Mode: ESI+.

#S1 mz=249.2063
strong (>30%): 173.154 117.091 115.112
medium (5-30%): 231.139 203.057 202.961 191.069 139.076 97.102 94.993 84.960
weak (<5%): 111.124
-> Likely formula C13H28O4 ([M+H]+, ion C13H29O4+). tR 8.1 min.
Possible structures for C13H28O4 [M+H]+ (probability): Tri(propylene glycol) butyl ether, CCCCOCC(C)OCC(C)OCC(C)O 0.30 | 2-[2-(2-butoxypropoxy)propoxy]propan-1-ol, CCCCOC(C)COC(C)COC(C)CO 0.08 | 1-[1-(2-butoxypropoxy)propan-2-yloxy]propan-2-ol, CCCCOC(C)COCC(C)OCC(C)O 0.04 | something else 0.58
Peak assignments: m/z 173.154 C10H21O2+ (C3H8O2 lost) | m/z 117.091 C6H13O2+ | m/z 115.112 C7H15O+ | m/z 97.102 C7H13+

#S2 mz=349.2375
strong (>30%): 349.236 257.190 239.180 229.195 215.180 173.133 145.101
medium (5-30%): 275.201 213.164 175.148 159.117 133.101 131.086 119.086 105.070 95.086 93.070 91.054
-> Ion formula C21H33O4+; adduct and structure open. tR 9.7 min.
Peak assignments: m/z 349.236 C21H33O4+ precursor | m/z 275.201 C18H27O2+ (C3H6O2 lost) | m/z 257.190 C18H25O+ (C3H8O3 lost) | m/z 239.180 C18H23+ | m/z 229.195 C17H25+ | m/z 215.180 C16H23+ | m/z 213.164 C16H21+ | m/z 175.148 C13H19+ | m/z 173.133 C13H17+ | m/z 159.117 C12H15+ | m/z 145.101 C11H13+ | m/z 133.101 C10H13+ | m/z 131.086 C10H11+ | m/z 119.086 C9H11+ | m/z 105.070 C8H9+ | m/z 95.086 C7H11+ | m/z 93.070 C7H9+ | m/z 91.054 C7H7+

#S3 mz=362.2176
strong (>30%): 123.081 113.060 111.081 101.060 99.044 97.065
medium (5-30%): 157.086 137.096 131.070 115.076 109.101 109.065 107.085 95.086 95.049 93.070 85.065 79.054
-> Likely formula C17H28O7 ([M+NH4]+, ion C17H32NO7+). tR 9.4 min.
Peak assignments: m/z 157.086 C8H13O3+ | m/z 137.096 C9H13O+ | m/z 131.070 C6H11O3+ | m/z 115.076 C6H11O2+ | m/z 113.060 C6H9O2+ | m/z 111.081 C7H11O+ | m/z 109.101 C8H13+ | m/z 109.065 C7H9O+ | m/z 107.085 C8H11+ | m/z 101.060 C5H9O2+ | m/z 99.044 C5H7O2+ | m/z 97.065 C6H9O+ | m/z 95.086 C7H11+ | m/z 95.049 C6H7O+ | m/z 93.070 C7H9+ | m/z 85.065 C5H9O+ | m/z 79.054 C6H7+

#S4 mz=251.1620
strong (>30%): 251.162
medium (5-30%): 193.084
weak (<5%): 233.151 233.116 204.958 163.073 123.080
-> Ion formula C13H24NaO3+; adduct and structure open. tR 5.7 min.
Peak assignments: m/z 251.162 C13H24NaO3+ precursor | m/z 233.151 C13H22NaO2+ (H2O lost) | m/z 193.084 C9H14NaO3+ (C4H10 lost) | m/z 163.073 C8H12NaO2+ (C5H12O lost)

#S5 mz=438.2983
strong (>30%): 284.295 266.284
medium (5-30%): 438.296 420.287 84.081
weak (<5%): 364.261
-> LPE O-16:1, C21H44NO6P, [M+H]+ (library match). tR 10.3 min.
Peak assignments: m/z 438.296 C21H45NO6P+ precursor | m/z 420.287 C21H43NO5P+ (H2O lost) | m/z 364.261 C18H39NO4P+ (C3H6O2 lost) | m/z 284.295 C18H38NO+ | m/z 266.284 C18H36N+ | m/z 84.081 C5H10N+

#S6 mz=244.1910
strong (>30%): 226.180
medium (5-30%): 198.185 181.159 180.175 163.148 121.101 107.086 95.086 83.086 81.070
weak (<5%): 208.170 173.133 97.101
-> Likely formula C13H25NO3 ([M+H]+, ion C13H26NO3+). Likely class: Fatty Acyls. tR 7.4 min.
Possible structures for C13H25NO3 [M+H]+ (probability): 13-amino-13-oxotridecanoic acid, NC(=O)CCCCCCCCCCCC(=O)O (in silico) 0.21 | something else 0.79
Peak assignments: m/z 226.180 C13H24NO2+ (H2O lost) | m/z 208.170 C13H22NO+ (2 H2O lost) | m/z 198.185 C12H24NO+ (CH2O2 lost) | m/z 181.159 C12H21O+ (CH5NO2 lost) | m/z 180.175 C12H22N+ (CH2O2 + H2O lost) | m/z 173.133 C13H17+ (H9NO3 lost) | m/z 163.148 C12H19+ (CH7NO3 lost) | m/z 121.101 C9H13+ | m/z 107.086 C8H11+ | m/z 97.101 C7H13+ | m/z 95.086 C7H11+ | m/z 83.086 C6H11+ | m/z 81.070 C6H9+

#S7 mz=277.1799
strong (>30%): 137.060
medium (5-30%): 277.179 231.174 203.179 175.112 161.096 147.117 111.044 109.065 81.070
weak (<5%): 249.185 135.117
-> Ion formula C17H25O3+; adduct and structure open. tR 9.9 min.
Peak assignments: m/z 277.179 C17H25O3+ precursor | m/z 249.185 C16H25O2+ (CO lost) | m/z 231.174 C16H23O+ (CH2O2 lost) | m/z 203.179 C15H23+ (C2H2O3 lost) | m/z 175.112 C12H15O+ | m/z 161.096 C11H13O+ | m/z 147.117 C11H15+ | m/z 137.060 C8H9O2+ | m/z 135.117 C10H15+ | m/z 111.044 C6H7O2+ | m/z 109.065 C7H9O+ | m/z 81.070 C6H9+

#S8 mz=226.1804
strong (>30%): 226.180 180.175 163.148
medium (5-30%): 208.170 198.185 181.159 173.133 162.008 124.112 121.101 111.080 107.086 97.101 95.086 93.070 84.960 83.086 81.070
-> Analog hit: Brassylic acid | O=C(O)CCCCCCCCCCCC(=O)O | [M+H-H2O]+ | delta -0.9840 | +HN -O. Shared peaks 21, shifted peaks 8. That gives C13H24NO2+. The link is tentative. Possibly an in-source product of S6. tR 7.4 min.
Peak assignments: m/z 226.180 C13H24NO2+ precursor | m/z 208.170 C13H22NO+ (H2O lost) | m/z 181.159 C12H21O+ (CH3NO lost) | m/z 180.175 C12H22N+ (CH2O2 lost) | m/z 173.133 C13H17+ (2 H2O + NH3 lost) | m/z 163.148 C12H19+ (CH5NO2 lost) | m/z 124.112 C8H14N+ | m/z 121.101 C9H13+ | m/z 111.080 C7H11O+ | m/z 107.086 C8H11+ | m/z 97.101 C7H13+ | m/z 95.086 C7H11+ | m/z 93.070 C7H9+ | m/z 83.086 C6H11+ | m/z 81.070 C6H9+

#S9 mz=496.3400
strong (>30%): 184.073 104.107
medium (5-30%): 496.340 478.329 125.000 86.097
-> Lipid: LPC 16:0 (C24H50NO7P, [M+H]+). Branching and the place of the chain on the backbone are not determined. tR 10.3 min.
Peak assignments: m/z 496.340 C24H51NO7P+ precursor | m/z 478.329 C24H49NO6P+ (H2O lost) | m/z 184.073 C5H15NO4P+ | m/z 125.000 C2H6O4P+ | m/z 104.107 C5H14NO+ | m/z 86.097 C5H12N+

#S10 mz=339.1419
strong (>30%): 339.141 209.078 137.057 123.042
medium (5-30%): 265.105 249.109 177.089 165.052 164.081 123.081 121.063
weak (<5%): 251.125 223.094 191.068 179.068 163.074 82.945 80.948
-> Likely formula C15H24O7 ([M+Na]+, ion C15H24NaO7+). tR 7.0 min.
Peak assignments: m/z 339.141 C15H24NaO7+ precursor | m/z 265.105 C12H18NaO5+ (C3H6O2 lost) | m/z 251.125 C12H20NaO4+ (C3H4O3 lost) | m/z 223.094 C10H16NaO4+ | m/z 209.078 C9H14NaO4+ | m/z 191.068 C9H12NaO3+ | m/z 179.068 C8H12NaO3+ | m/z 177.089 C9H14NaO2+ | m/z 165.052 C7H10NaO3+ | m/z 163.074 C8H12NaO2+ | m/z 137.057 C6H10NaO2+ | m/z 121.063 C6H10NaO+

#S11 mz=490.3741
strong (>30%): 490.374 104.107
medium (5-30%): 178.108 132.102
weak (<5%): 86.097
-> Ion formula C26H52NO7+; adduct and structure open. tR 10.2 min.
Peak assignments: m/z 490.374 C26H52NO7+ precursor | m/z 178.108 C7H16NO4+ | m/z 132.102 C6H14NO2+ | m/z 104.107 C5H14NO+ | m/z 86.097 C5H12N+

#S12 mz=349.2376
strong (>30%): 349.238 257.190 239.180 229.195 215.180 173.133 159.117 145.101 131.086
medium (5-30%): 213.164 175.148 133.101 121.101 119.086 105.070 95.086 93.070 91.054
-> Ion formula C21H33O4+; adduct and structure open. tR 9.3 min.
Peak assignments: m/z 349.238 C21H33O4+ precursor | m/z 257.190 C18H25O+ (C3H8O3 lost) | m/z 239.180 C18H23+ | m/z 229.195 C17H25+ | m/z 215.180 C16H23+ | m/z 213.164 C16H21+ | m/z 175.148 C13H19+ | m/z 173.133 C13H17+ | m/z 159.117 C12H15+ | m/z 145.101 C11H13+ | m/z 133.101 C10H13+ | m/z 131.086 C10H11+ | m/z 121.101 C9H13+ | m/z 119.086 C9H11+ | m/z 105.070 C8H9+ | m/z 95.086 C7H11+ | m/z 93.070 C7H9+ | m/z 91.054 C7H7+

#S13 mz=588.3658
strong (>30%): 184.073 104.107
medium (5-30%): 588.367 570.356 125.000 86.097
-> Lipid PC 22:3 (C30H54NO8P, [M+H]+); chains and positions are not fixed. tR 10.1 min.
Peak assignments: m/z 588.367 C30H55NO8P+ precursor | m/z 570.356 C30H53NO7P+ (H2O lost) | m/z 184.073 C5H15NO4P+ | m/z 125.000 C2H6O4P+ | m/z 104.107 C5H14NO+ | m/z 86.097 C5H12N+

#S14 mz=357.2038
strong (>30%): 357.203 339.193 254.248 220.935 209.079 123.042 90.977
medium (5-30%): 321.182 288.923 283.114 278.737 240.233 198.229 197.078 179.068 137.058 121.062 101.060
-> Unknown. tR 9.0 min.

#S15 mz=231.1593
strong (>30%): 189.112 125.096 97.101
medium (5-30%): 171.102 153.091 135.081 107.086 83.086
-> Likely formula C12H22O4 ([M+H]+, ion C12H23O4+). tR 8.8 min.
Possible structures for C12H22O4 [M+H]+ (probability): 9-oxo-9-propan-2-yloxynonanoic acid, CC(C)OC(=O)CCCCCCCC(=O)O (in silico) 0.06 | 9-oxo-9-propoxynonanoic acid, CCCOC(=O)CCCCCCCC(=O)O (in silico) 0.05 | something else 0.89
Peak assignments: m/z 189.112 C9H17O4+ (C3H6 lost) | m/z 171.102 C9H15O3+ (C3H8O lost) | m/z 153.091 C9H13O2+ (C3H10O2 lost) | m/z 135.081 C9H11O+ (C3H12O3 lost) | m/z 125.096 C8H13O+ | m/z 107.086 C8H11+ | m/z 97.101 C7H13+ | m/z 83.086 C6H11+

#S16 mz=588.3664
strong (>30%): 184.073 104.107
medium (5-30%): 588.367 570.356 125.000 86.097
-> Lipid PC 22:3 (C30H54NO8P, [M+H]+); chains and positions are not fixed. tR 9.5 min.
Peak assignments: m/z 588.367 C30H55NO8P+ precursor | m/z 570.356 C30H53NO7P+ (H2O lost) | m/z 184.073 C5H15NO4P+ | m/z 125.000 C2H6O4P+ | m/z 104.107 C5H14NO+ | m/z 86.097 C5H12N+

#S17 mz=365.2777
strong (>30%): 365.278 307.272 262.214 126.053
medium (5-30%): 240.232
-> [M+Na]+ of C19H38N2O3: Lauramidopropyl betaine, CCCCCCCCCCCC(=O)NCCC[N+](C)(C)CC(=O)[O-], or an isomer much like it. tR 8.5 min.
Possible structures for C19H38N2O3 [M+Na]+ (probability): Lauramidopropyl betaine, CCCCCCCCCCCC(=O)NCCC[N+](C)(C)CC(=O)[O-] 0.94 | something else 0.06
Peak assignments: m/z 365.278 C19H38N2NaO3+ precursor | m/z 307.272 C17H36N2NaO+ (C2H2O2 lost) | m/z 262.214 C15H29NNaO+ | m/z 240.232 C15H30NO+ | m/z 126.053 C4H9NNaO2+

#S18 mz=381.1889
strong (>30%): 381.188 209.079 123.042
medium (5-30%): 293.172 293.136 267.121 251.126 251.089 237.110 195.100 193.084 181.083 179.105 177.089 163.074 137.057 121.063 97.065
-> Likely formula C18H30O7 ([M+Na]+, ion C18H30NaO7+). tR 8.9 min.
Peak assignments: m/z 381.188 C18H30NaO7+ precursor | m/z 293.172 C15H26NaO4+ (C3H4O3 lost) | m/z 293.136 C14H22NaO5+ (C4H8O2 lost) | m/z 267.121 C12H20NaO5+ | m/z 251.126 C12H20NaO4+ | m/z 251.089 C11H16NaO5+ | m/z 237.110 C11H18NaO4+ | m/z 209.079 C9H14NaO4+ | m/z 195.100 C9H16NaO3+ | m/z 193.084 C9H14NaO3+ | m/z 181.083 C8H14NaO3+ | m/z 179.105 C9H16NaO2+ | m/z 177.089 C9H14NaO2+ | m/z 163.074 C8H12NaO2+ | m/z 137.057 C6H10NaO2+ | m/z 121.063 C6H10NaO+ | m/z 97.065 C6H9O+

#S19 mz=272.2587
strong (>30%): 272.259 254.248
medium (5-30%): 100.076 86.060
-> Likely formula C16H33NO2 ([M+H]+, ion C16H34NO2+). tR 9.0 min.
Possible structures for C16H33NO2 [M+H]+ (probability): CCCCCCCCCCCCN1CCOC(O)C1 (in silico) 0.11 | something else 0.89
Peak assignments: m/z 272.259 C16H34NO2+ precursor | m/z 254.248 C16H32NO+ (H2O lost) | m/z 100.076 C5H10NO+ | m/z 86.060 C4H8NO+

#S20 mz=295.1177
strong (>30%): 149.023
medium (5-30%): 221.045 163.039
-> Likely formula C15H18O6 ([M+H]+, ion C15H19O6+). tR 9.8 min.
Peak assignments: m/z 221.045 C11H9O5+ (C4H10O lost) | m/z 163.039 C9H7O3+ | m/z 149.023 C8H5O3+

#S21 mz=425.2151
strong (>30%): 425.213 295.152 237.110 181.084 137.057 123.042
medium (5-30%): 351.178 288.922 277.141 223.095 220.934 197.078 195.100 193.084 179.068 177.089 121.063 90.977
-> Likely formula C20H34O8 ([M+Na]+, ion C20H34NaO8+). tR 9.1 min.
Peak assignments: m/z 425.213 C20H34NaO8+ precursor | m/z 351.178 C17H28NaO6+ (C3H6O2 lost) | m/z 295.152 C14H24NaO5+ | m/z 277.141 C14H22NaO4+ | m/z 237.110 C11H18NaO4+ | m/z 223.095 C10H16NaO4+ | m/z 197.078 C8H14NaO4+ | m/z 195.100 C9H16NaO3+ | m/z 193.084 C9H14NaO3+ | m/z 181.084 C8H14NaO3+ | m/z 179.068 C8H12NaO3+ | m/z 177.089 C9H14NaO2+ | m/z 137.057 C6H10NaO2+ | m/z 121.063 C6H10NaO+

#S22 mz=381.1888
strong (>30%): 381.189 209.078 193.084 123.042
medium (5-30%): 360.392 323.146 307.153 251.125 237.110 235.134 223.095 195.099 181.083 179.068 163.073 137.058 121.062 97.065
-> Likely formula C18H30O7 ([M+Na]+, ion C18H30NaO7+). tR 8.1 min.
Peak assignments: m/z 381.189 C18H30NaO7+ precursor | m/z 307.153 C17H23O5+ (CH7NaO2 lost) | m/z 251.125 C12H20NaO4+ | m/z 237.110 C11H18NaO4+ | m/z 235.134 C14H19O3+ | m/z 209.078 C9H14NaO4+ | m/z 195.099 C9H16NaO3+ | m/z 193.084 C9H14NaO3+ | m/z 181.083 C8H14NaO3+ | m/z 179.068 C8H12NaO3+ | m/z 163.073 C8H12NaO2+ | m/z 137.058 C6H10NaO2+ | m/z 121.062 C6H10NaO+ | m/z 97.065 C6H9O+

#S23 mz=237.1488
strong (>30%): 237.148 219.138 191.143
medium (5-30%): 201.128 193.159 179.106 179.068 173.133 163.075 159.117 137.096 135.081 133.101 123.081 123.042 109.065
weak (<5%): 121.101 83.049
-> Ion formula C14H21O3+; adduct and structure open. tR 8.7 min.
Peak assignments: m/z 237.148 C14H21O3+ precursor | m/z 219.138 C14H19O2+ (H2O lost) | m/z 201.128 C14H17O+ (2 H2O lost) | m/z 193.159 C13H21O+ (CO2 lost) | m/z 191.143 C13H19O+ (CH2O2 lost) | m/z 179.106 C11H15O2+ (C3H6O lost) | m/z 173.133 C13H17+ (CH2O2 + H2O lost) | m/z 163.075 C10H11O2+ (C4H10O lost) | m/z 159.117 C12H15+ (C2H6O3 lost) | m/z 137.096 C9H13O+ | m/z 135.081 C9H11O+ | m/z 133.101 C10H13+ | m/z 121.101 C9H13+ | m/z 109.065 C7H9O+ | m/z 83.049 C5H7O+

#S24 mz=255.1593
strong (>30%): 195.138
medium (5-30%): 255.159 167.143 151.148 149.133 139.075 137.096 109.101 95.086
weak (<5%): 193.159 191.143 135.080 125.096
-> Ion formula C14H23O4+; adduct and structure open. tR 8.4 min.
Peak assignments: m/z 255.159 C14H23O4+ precursor | m/z 195.138 C12H19O2+ (C2H4O2 lost) | m/z 193.159 C13H21O+ (CH2O3 lost) | m/z 191.143 C13H19O+ (CH2O2 + H2O lost) | m/z 167.143 C11H19O+ (C3H4O3 lost) | m/z 151.148 C11H19+ | m/z 149.133 C11H17+ | m/z 139.075 C8H11O2+ | m/z 137.096 C9H13O+ | m/z 135.080 C9H11O+ | m/z 125.096 C8H13O+ | m/z 109.101 C8H13+ | m/z 95.086 C7H11+

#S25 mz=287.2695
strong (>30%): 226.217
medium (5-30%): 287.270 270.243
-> Likely formula C16H34N2O2 ([M+H]+, ion C16H35N2O2+). tR 8.3 min.
Possible structures for C16H34N2O2 [M+H]+ (probability): N-[2-(2-hydroxyethylamino)ethyl]dodecanamide, CCCCCCCCCCCC(=O)NCCNCCO 0.23 | something else 0.77
Peak assignments: m/z 287.270 C16H35N2O2+ precursor | m/z 270.243 C16H32NO2+ (NH3 lost) | m/z 226.217 C14H28NO+ (C2H7NO lost)

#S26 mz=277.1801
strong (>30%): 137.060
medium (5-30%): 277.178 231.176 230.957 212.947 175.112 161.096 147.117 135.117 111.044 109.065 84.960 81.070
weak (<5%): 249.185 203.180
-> Ion formula C17H25O3+; adduct and structure open. tR 8.9 min.
Peak assignments: m/z 277.178 C17H25O3+ precursor | m/z 249.185 C16H25O2+ (CO lost) | m/z 203.180 C15H23+ (C2H2O3 lost) | m/z 175.112 C12H15O+ | m/z 161.096 C11H13O+ | m/z 147.117 C11H15+ | m/z 137.060 C8H9O2+ | m/z 135.117 C10H15+ | m/z 111.044 C6H7O2+ | m/z 109.065 C7H9O+ | m/z 81.070 C6H9+

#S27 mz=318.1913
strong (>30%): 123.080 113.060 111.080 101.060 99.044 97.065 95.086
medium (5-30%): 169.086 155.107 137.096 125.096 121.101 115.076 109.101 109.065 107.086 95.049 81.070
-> Ion formula C15H28NO6+; adduct and structure open. tR 8.6 min.
Peak assignments: m/z 169.086 C9H13O3+ | m/z 155.107 C9H15O2+ | m/z 137.096 C9H13O+ | m/z 125.096 C8H13O+ | m/z 121.101 C9H13+ | m/z 115.076 C6H11O2+ | m/z 113.060 C6H9O2+ | m/z 111.080 C7H11O+ | m/z 109.101 C8H13+ | m/z 109.065 C7H9O+ | m/z 107.086 C8H11+ | m/z 101.060 C5H9O2+ | m/z 99.044 C5H7O2+ | m/z 97.065 C6H9O+ | m/z 95.086 C7H11+ | m/z 95.049 C6H7O+ | m/z 81.070 C6H9+

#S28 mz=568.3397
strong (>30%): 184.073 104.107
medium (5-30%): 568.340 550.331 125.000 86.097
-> [M+H]+ of LPC 22:6, C30H50NO7P (rule-based lipid annotation). tR 10.0 min.
Peak assignments: m/z 568.340 C30H51NO7P+ precursor | m/z 550.331 C30H49NO6P+ (H2O lost) | m/z 184.073 C5H15NO4P+ | m/z 125.000 C2H6O4P+ | m/z 104.107 C5H14NO+ | m/z 86.097 C5H12N+

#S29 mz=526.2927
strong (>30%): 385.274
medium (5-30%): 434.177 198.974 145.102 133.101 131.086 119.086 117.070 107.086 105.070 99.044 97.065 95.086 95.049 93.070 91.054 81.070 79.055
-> Fragments are those of a lysophosphatidylethanolamine. Mass fits LPE 22:6, C27H44NO7P, as [M+H]+. Double-bond position and branching are not determined. tR 9.9 min.
Peak assignments: m/z 385.274 C25H37O3+ | m/z 145.102 C11H13+ | m/z 133.101 C10H13+ | m/z 131.086 C10H11+ | m/z 119.086 C9H11+ | m/z 117.070 C9H9+ | m/z 107.086 C8H11+ | m/z 105.070 C8H9+ | m/z 99.044 C5H7O2+ | m/z 97.065 C6H9O+ | m/z 95.086 C7H11+ | m/z 95.049 C6H7O+ | m/z 93.070 C7H9+ | m/z 91.054 C7H7+ | m/z 81.070 C6H9+ | m/z 79.055 C6H7+

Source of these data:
Species named by the depositors: Coral
Instrument: Q Exactive
Material: whole coral
Data set: Coral Organelles
